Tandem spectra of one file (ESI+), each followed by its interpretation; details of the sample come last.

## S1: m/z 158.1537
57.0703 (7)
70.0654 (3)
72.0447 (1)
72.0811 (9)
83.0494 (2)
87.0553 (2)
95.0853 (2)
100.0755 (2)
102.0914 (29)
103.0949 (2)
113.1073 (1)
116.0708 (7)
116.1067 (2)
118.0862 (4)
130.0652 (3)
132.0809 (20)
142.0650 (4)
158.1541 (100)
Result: Composition C9H20NO+; not identified further. RT = 0.9 min.
Fragment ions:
  158.1541: precursor
  116.1067: C6H14NO+ loss of C3H6
  102.0914: C5H12NO+ loss of C4H8
  100.0755: C5H10NO+ loss of C4H10
  95.0853: C7H11+ loss of C2H9NO
  83.0494: C5H7O+ loss of C4H13N
  72.0811: C4H10N+ loss of C5H10O
  72.0447: C3H6NO+ loss of C6H14
  70.0654: C4H8N+ loss of C5H12O
  57.0703: C4H9+

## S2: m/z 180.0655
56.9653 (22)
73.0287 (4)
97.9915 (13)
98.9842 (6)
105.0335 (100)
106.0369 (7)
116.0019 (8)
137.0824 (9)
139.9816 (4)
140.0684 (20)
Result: Composition C9H10NO3+; not identified further. Class: Benzene and substituted derivatives. RT = 1.2 min.
Fragment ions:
  105.0335: C7H5O+ loss of C2H5NO2
  73.0287: C3H5O2+

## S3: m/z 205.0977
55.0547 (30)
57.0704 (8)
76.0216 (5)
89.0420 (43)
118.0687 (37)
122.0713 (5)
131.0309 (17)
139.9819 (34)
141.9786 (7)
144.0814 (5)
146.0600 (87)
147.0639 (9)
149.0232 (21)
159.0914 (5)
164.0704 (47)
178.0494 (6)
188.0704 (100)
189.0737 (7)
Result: Composition C11H13N2O2+; not identified further. RT = 1.2 min.
Fragment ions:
  188.0704: C11H10NO2+ loss of NH3
  164.0704: C9H10NO2+ loss of C2H3N
  159.0914: C10H11N2+ loss of CH2O2
  146.0600: C9H8NO+ loss of C2H5NO
  144.0814: C10H10N+ loss of CH3NO2
  57.0704: C4H9+
  55.0547: C4H7+

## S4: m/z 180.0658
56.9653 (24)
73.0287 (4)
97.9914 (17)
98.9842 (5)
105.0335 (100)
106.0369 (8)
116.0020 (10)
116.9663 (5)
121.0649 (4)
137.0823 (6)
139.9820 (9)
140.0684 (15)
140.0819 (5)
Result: Composition C9H10NO3+; not identified further. RT = 1.3 min.
Fragment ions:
  121.0649: C8H9O+ loss of CHNO2
  105.0335: C7H5O+ loss of C2H5NO2
  73.0287: C3H5O2+

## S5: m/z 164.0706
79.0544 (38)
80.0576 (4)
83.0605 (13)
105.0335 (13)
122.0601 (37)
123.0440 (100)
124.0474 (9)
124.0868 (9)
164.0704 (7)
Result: Composition C9H10NO2+; not identified further. RT = 1.4 min.
Fragment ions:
  164.0704: precursor
  123.0440: C7H7O2+ loss of C2H3N
  122.0601: C7H8NO+ loss of C2H2O
  105.0335: C7H5O+ loss of C2H5NO
  79.0544: C6H7+ loss of C3H3NO2

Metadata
Species: Rattus norvegicus
Acquired on: Q Exactive
Preparation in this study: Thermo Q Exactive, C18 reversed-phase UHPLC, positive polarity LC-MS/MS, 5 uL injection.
Run details: method: C18 RP-UHPLC, Q Exactive, positive mode; material: plasma
Keywords: Urine, Plasma, metabolomics
